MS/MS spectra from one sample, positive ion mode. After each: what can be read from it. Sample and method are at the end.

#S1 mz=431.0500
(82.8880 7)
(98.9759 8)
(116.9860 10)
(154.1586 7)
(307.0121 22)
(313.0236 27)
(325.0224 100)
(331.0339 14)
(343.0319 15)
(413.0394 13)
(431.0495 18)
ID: Formula only (level 4): ion C15H8FN8O7+; adduct uncertain. tR 162 s.
Annotated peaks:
  116.9860 = C3FNO3+•
  431.0495 = C15H8FN8O7+ (precursor)

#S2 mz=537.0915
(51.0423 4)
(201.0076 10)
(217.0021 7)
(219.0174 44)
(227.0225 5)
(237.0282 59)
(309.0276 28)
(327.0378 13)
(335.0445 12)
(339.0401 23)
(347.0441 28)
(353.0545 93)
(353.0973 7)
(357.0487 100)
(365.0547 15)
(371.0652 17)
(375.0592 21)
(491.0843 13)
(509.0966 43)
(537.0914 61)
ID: Unknown. tR 213 s.

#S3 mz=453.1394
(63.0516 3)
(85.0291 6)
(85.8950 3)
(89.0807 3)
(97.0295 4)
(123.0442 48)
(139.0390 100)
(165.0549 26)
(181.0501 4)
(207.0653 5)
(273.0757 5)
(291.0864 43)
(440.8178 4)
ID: Likely formula C21H24O11 ([M+H]+, ion C21H25O11+). Class: Flavonoids. Confidence 0.97. tR 124 s.
Structure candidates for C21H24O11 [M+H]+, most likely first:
  Catechin 7-O-glucopyranoside, OCC1OC(Oc2cc(O)c3c(c2)OC(c2ccc(O)c(O)c2)C(O)C3)C(O)C(O)C1O, p=0.50
  Catechin-5-O-glucoside, OCC1OC(Oc2cc(O)cc3c2CC(O)C(c2ccc(O)c(O)c2)O3)C(O)C(O)C1O, p=0.17
  Catechin 4'-O-glucopyranoside, OCC1OC(Oc2ccc(C3Oc4cc(O)cc(O)c4CC3O)cc2O)C(O)C(O)C1O, p=0.07
  Catechin 3'-glucoside, OCC1OC(Oc2cc(C3Oc4cc(O)cc(O)c4CC3O)ccc2O)C(O)C(O)C1O, p=0.05
  none of these, p=0.21
Annotated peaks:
  85.0291 = C4H5O2+
  123.0442 = C7H7O2+
  139.0390 = C7H7O3+
  165.0549 = C9H9O3+
  207.0653 = C11H11O4+
  273.0757 = C15H13O5+ (C6H12O6 lost)
  291.0864 = C15H15O6+ (C6H10O5 lost)

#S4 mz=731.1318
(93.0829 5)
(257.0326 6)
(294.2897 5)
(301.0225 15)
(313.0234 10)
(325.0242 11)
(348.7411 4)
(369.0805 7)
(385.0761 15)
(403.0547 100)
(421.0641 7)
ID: Not annotated. tR 137 s.

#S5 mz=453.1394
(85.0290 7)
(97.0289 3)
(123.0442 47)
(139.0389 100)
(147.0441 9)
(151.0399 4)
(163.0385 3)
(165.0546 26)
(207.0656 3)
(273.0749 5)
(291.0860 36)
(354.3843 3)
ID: Likely formula C21H24O11 ([M+H]+, ion C21H25O11+). Class: Flavonoids. Confidence 0.98. tR 210 s.
Structure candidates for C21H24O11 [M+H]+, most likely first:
  Catechin 7-O-glucopyranoside, OCC1OC(Oc2cc(O)c3c(c2)OC(c2ccc(O)c(O)c2)C(O)C3)C(O)C(O)C1O, p=0.50
  Catechin-5-O-glucoside, OCC1OC(Oc2cc(O)cc3c2CC(O)C(c2ccc(O)c(O)c2)O3)C(O)C(O)C1O, p=0.17
  Catechin 4'-O-glucopyranoside, OCC1OC(Oc2ccc(C3Oc4cc(O)cc(O)c4CC3O)cc2O)C(O)C(O)C1O, p=0.07
  Catechin 3'-glucoside, OCC1OC(Oc2cc(C3Oc4cc(O)cc(O)c4CC3O)ccc2O)C(O)C(O)C1O, p=0.05
  none of these, p=0.21
Annotated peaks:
  85.0290 = C4H5O2+
  123.0442 = C7H7O2+
  139.0389 = C7H7O3+
  147.0441 = C9H7O2+
  165.0546 = C9H9O3+
  291.0860 = C15H15O6+ (C6H10O5 lost)

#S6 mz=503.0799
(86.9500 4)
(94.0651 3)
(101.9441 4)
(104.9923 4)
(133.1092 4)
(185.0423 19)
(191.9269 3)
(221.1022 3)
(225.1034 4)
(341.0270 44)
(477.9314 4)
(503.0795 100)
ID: Likely formula C21H20O13 ([M+Na]+, ion C21H20NaO13+). Confidence 0.95. tR 214 s.
Structure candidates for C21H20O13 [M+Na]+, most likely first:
  Myricetin-3-O-galactoside, O=c1c(OC2OC(CO)C(O)C(O)C2O)c(-c2cc(O)c(O)c(O)c2)oc2cc(O)cc(O)c12, p=0.30
  Gossypin, O=c1c(O)c(-c2ccc(O)c(O)c2)oc2c(OC3OC(CO)C(O)C(O)C3O)c(O)cc(O)c12, p=0.05
  none of these, p=0.65
Annotated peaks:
  185.0423 = C6H10NaO5+
  341.0270 = C15H10NaO8+ (C6H10O5 lost)
  503.0795 = C21H20NaO13+ (precursor)

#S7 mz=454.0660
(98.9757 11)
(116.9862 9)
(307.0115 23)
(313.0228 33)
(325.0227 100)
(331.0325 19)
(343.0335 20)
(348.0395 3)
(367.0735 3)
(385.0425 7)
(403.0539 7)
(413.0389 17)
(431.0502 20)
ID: Not annotated. tR 202 s.

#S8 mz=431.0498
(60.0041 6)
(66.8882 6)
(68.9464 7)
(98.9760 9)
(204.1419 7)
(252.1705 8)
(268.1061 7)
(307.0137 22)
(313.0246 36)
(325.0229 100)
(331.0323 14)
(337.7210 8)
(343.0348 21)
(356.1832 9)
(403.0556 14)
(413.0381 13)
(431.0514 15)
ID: No annotation. tR 143 s.

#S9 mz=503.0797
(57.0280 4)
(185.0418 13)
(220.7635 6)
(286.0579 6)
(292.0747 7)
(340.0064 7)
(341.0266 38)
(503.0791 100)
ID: Likely formula C21H20O13 ([M+Na]+, ion C21H20NaO13+). Confidence 0.95. tR 209 s.
Structure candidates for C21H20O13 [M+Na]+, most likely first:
  Myricetin-3-O-galactoside, O=c1c(OC2OC(CO)C(O)C(O)C2O)c(-c2cc(O)c(O)c(O)c2)oc2cc(O)cc(O)c12, p=0.30
  Gossypin, O=c1c(O)c(-c2ccc(O)c(O)c2)oc2c(OC3OC(CO)C(O)C(O)C3O)c(O)cc(O)c12, p=0.04
  none of these, p=0.66
Annotated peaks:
  185.0418 = C6H10NaO5+
  340.0064 = C13H8O11+•
  341.0266 = C15H10NaO8+ (C6H10O5 lost)
  503.0791 = C21H20NaO13+ (precursor)

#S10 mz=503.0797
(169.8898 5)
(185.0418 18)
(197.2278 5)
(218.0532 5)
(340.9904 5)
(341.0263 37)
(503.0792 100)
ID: Likely formula C21H20O13 ([M+Na]+, ion C21H20NaO13+). Confidence 0.95. tR 210 s.
Structure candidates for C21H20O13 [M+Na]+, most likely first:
  Myricetin-3-O-galactoside, O=c1c(OC2OC(CO)C(O)C(O)C2O)c(-c2cc(O)c(O)c(O)c2)oc2cc(O)cc(O)c12, p=0.33
  Gossypin, O=c1c(O)c(-c2ccc(O)c(O)c2)oc2c(OC3OC(CO)C(O)C(O)C3O)c(O)cc(O)c12, p=0.04
  none of these, p=0.63
Annotated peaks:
  185.0418 = C6H10NaO5+
  341.0263 = C15H10NaO8+ (C6H10O5 lost)
  503.0792 = C21H20NaO13+ (precursor)

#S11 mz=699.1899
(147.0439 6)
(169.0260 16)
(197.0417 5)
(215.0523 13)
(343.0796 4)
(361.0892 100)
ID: Composition C32H36NaO16+; not identified further. Confidence 1.00. tR 219 s.
Annotated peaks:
  147.0439 = C9H7O2+
  169.0260 = C9H6NaO2+
  197.0417 = C7H10NaO5+
  215.0523 = C7H12NaO6+
  343.0796 = C16H16NaO7+
  361.0892 = C16H18NaO8+

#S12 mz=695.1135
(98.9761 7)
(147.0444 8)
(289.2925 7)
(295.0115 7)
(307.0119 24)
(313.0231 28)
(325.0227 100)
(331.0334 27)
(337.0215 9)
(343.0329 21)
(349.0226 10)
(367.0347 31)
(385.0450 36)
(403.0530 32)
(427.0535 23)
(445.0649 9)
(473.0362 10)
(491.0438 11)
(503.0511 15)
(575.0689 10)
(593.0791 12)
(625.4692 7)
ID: Unknown. tR 202 s.

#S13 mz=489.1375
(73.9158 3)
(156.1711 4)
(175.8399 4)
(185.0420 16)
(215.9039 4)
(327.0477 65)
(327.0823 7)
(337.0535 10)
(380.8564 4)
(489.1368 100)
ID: Likely formula C22H26O11 ([M+Na]+, ion C22H26NaO11+). Confidence 0.94. tR 218 s.
Annotated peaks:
  185.0420 = C6H10NaO5+
  327.0477 = C15H12NaO7+ (C7H14O4 lost)
  337.0535 = C13H14NaO9+ (C9H12O2 lost)
  489.1368 = C22H26NaO11+ (precursor)

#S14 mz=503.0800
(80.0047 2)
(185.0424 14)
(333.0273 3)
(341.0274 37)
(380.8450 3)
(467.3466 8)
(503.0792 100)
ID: Composition C21H20NaO13+; not identified further. Confidence 0.99. tR 216 s.
Structure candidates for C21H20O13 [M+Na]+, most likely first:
  Myricetin-3-O-galactoside, O=c1c(OC2OC(CO)C(O)C(O)C2O)c(-c2cc(O)c(O)c(O)c2)oc2cc(O)cc(O)c12, p=0.21
  none of these, p=0.79
Annotated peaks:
  185.0424 = C6H10NaO5+
  341.0274 = C15H10NaO8+ (C6H10O5 lost)
  503.0792 = C21H20NaO13+ (precursor)

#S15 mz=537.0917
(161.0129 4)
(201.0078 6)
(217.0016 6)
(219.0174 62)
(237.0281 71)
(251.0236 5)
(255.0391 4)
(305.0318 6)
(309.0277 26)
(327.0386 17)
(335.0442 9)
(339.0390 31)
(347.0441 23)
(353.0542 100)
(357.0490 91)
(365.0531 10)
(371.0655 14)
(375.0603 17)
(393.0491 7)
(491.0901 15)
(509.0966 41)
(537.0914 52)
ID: No annotation. tR 212 s.

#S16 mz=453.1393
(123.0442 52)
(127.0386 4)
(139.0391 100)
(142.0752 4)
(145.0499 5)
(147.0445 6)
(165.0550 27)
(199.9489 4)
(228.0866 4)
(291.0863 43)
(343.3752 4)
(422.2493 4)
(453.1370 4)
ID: Likely formula C21H24O11 ([M+H]+, ion C21H25O11+). Class: Flavonoids. Confidence 0.97. tR 125 s.
Structure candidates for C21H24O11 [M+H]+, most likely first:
  Catechin 7-O-glucopyranoside, OCC1OC(Oc2cc(O)c3c(c2)OC(c2ccc(O)c(O)c2)C(O)C3)C(O)C(O)C1O, p=0.50
  Catechin-5-O-glucoside, OCC1OC(Oc2cc(O)cc3c2CC(O)C(c2ccc(O)c(O)c2)O3)C(O)C(O)C1O, p=0.17
  Catechin 4'-O-glucopyranoside, OCC1OC(Oc2ccc(C3Oc4cc(O)cc(O)c4CC3O)cc2O)C(O)C(O)C1O, p=0.07
  Catechin 3'-glucoside, OCC1OC(Oc2cc(C3Oc4cc(O)cc(O)c4CC3O)ccc2O)C(O)C(O)C1O, p=0.05
  none of these, p=0.21
Annotated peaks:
  123.0442 = C7H7O2+
  127.0386 = C6H7O3+
  139.0391 = C7H7O3+
  145.0499 = C6H9O4+
  147.0445 = C9H7O2+
  165.0550 = C9H9O3+
  291.0863 = C15H15O6+ (C6H10O5 lost)
  453.1370 = C21H25O11+ (precursor)

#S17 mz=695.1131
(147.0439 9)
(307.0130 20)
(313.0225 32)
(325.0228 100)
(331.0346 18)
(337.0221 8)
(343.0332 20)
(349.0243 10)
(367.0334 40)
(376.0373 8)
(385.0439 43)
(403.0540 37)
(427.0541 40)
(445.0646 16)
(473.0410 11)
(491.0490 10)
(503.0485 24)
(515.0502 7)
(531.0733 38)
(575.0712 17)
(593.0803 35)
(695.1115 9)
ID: Unassigned. tR 203 s.

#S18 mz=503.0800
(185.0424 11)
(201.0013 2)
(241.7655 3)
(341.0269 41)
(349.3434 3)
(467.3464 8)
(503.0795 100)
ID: Composition C21H20NaO13+; not identified further. Confidence 0.99. tR 215 s.
Structure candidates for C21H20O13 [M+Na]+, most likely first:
  Myricetin-3-O-galactoside, O=c1c(OC2OC(CO)C(O)C(O)C2O)c(-c2cc(O)c(O)c(O)c2)oc2cc(O)cc(O)c12, p=0.21
  none of these, p=0.79
Annotated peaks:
  185.0424 = C6H10NaO5+
  201.0013 = C5H6NaO7+
  341.0269 = C15H10NaO8+ (C6H10O5 lost)
  503.0795 = C21H20NaO13+ (precursor)

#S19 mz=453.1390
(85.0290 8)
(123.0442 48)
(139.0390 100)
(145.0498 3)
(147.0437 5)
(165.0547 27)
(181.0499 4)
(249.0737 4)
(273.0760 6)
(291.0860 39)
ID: Likely formula C21H24O11 ([M+H]+, ion C21H25O11+). Class: Flavonoids. Confidence 0.98. tR 213 s.
Structure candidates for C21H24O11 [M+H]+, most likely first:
  Catechin 7-O-glucopyranoside, OCC1OC(Oc2cc(O)c3c(c2)OC(c2ccc(O)c(O)c2)C(O)C3)C(O)C(O)C1O, p=0.50
  Catechin-5-O-glucoside, OCC1OC(Oc2cc(O)cc3c2CC(O)C(c2ccc(O)c(O)c2)O3)C(O)C(O)C1O, p=0.17
  Catechin 4'-O-glucopyranoside, OCC1OC(Oc2ccc(C3Oc4cc(O)cc(O)c4CC3O)cc2O)C(O)C(O)C1O, p=0.07
  Catechin 3'-glucoside, OCC1OC(Oc2cc(C3Oc4cc(O)cc(O)c4CC3O)ccc2O)C(O)C(O)C1O, p=0.05
  none of these, p=0.21
Annotated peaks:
  85.0290 = C4H5O2+
  123.0442 = C7H7O2+
  139.0390 = C7H7O3+
  147.0437 = C9H7O2+
  165.0547 = C9H9O3+
  181.0499 = C9H9O4+
  273.0760 = C15H13O5+ (C6H12O6 lost)
  291.0860 = C15H15O6+ (C6H10O5 lost)

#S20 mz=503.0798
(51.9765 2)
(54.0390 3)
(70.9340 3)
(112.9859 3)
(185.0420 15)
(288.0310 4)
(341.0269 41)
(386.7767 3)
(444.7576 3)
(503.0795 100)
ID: Likely formula C21H20O13 ([M+Na]+, ion C21H20NaO13+). Confidence 0.95. tR 219 s.
Structure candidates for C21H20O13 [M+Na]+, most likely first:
  Myricetin-3-O-galactoside, O=c1c(OC2OC(CO)C(O)C(O)C2O)c(-c2cc(O)c(O)c(O)c2)oc2cc(O)cc(O)c12, p=0.47
  none of these, p=0.53
Annotated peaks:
  185.0420 = C6H10NaO5+
  341.0269 = C15H10NaO8+ (C6H10O5 lost)
  503.0795 = C21H20NaO13+ (precursor)

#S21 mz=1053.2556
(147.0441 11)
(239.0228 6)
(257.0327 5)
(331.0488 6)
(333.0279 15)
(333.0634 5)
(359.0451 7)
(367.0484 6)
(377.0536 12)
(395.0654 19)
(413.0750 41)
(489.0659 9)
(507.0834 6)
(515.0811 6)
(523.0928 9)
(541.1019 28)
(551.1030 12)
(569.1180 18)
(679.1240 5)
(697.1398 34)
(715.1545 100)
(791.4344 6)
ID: Not annotated. tR 218 s.

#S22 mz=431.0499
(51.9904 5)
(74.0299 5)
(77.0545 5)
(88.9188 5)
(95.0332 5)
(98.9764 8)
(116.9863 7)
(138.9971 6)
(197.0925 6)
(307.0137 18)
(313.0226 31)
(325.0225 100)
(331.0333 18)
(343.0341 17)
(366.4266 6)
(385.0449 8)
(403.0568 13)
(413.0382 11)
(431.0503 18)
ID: Unassigned. tR 144 s.

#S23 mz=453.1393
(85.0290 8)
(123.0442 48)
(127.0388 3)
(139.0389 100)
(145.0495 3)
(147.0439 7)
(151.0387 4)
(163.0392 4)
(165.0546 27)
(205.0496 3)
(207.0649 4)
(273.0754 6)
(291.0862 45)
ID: Likely formula C21H24O11 ([M+H]+, ion C21H25O11+). Class: Flavonoids. Confidence 0.99. tR 211 s.
Structure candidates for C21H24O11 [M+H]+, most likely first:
  Catechin 7-O-glucopyranoside, OCC1OC(Oc2cc(O)c3c(c2)OC(c2ccc(O)c(O)c2)C(O)C3)C(O)C(O)C1O, p=0.50
  Catechin-5-O-glucoside, OCC1OC(Oc2cc(O)cc3c2CC(O)C(c2ccc(O)c(O)c2)O3)C(O)C(O)C1O, p=0.17
  Catechin 4'-O-glucopyranoside, OCC1OC(Oc2ccc(C3Oc4cc(O)cc(O)c4CC3O)cc2O)C(O)C(O)C1O, p=0.07
  Catechin 3'-glucoside, OCC1OC(Oc2cc(C3Oc4cc(O)cc(O)c4CC3O)ccc2O)C(O)C(O)C1O, p=0.05
  none of these, p=0.21
Annotated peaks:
  85.0290 = C4H5O2+
  123.0442 = C7H7O2+
  139.0389 = C7H7O3+
  147.0439 = C9H7O2+
  151.0387 = C8H7O3+
  165.0546 = C9H9O3+
  273.0754 = C15H13O5+ (C6H12O6 lost)
  291.0862 = C15H15O6+ (C6H10O5 lost)

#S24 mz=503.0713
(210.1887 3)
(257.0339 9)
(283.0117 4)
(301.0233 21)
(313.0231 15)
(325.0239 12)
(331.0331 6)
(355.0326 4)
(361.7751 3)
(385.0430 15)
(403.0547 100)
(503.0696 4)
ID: Not annotated. tR 137 s.

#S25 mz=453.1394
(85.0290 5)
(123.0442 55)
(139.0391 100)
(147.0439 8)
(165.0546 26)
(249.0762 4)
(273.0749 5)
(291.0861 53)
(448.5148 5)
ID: Likely formula C21H24O11 ([M+H]+, ion C21H25O11+). Class: Flavonoids. Confidence 0.98. tR 126 s.
Structure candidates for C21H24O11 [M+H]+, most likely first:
  Catechin 7-O-glucopyranoside, OCC1OC(Oc2cc(O)c3c(c2)OC(c2ccc(O)c(O)c2)C(O)C3)C(O)C(O)C1O, p=0.50
  Catechin-5-O-glucoside, OCC1OC(Oc2cc(O)cc3c2CC(O)C(c2ccc(O)c(O)c2)O3)C(O)C(O)C1O, p=0.17
  Catechin 4'-O-glucopyranoside, OCC1OC(Oc2ccc(C3Oc4cc(O)cc(O)c4CC3O)cc2O)C(O)C(O)C1O, p=0.07
  Catechin 3'-glucoside, OCC1OC(Oc2cc(C3Oc4cc(O)cc(O)c4CC3O)ccc2O)C(O)C(O)C1O, p=0.05
  none of these, p=0.21
Annotated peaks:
  85.0290 = C4H5O2+
  123.0442 = C7H7O2+
  139.0391 = C7H7O3+
  147.0439 = C9H7O2+
  165.0546 = C9H9O3+
  249.0762 = C13H13O5+
  291.0861 = C15H15O6+ (C6H10O5 lost)

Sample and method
Organism or sample type: Saxifraga stolonifera
Acquired on: Orbitrap Fusion
Setting: botanical garden, adult live plants
Material: leaf
Project: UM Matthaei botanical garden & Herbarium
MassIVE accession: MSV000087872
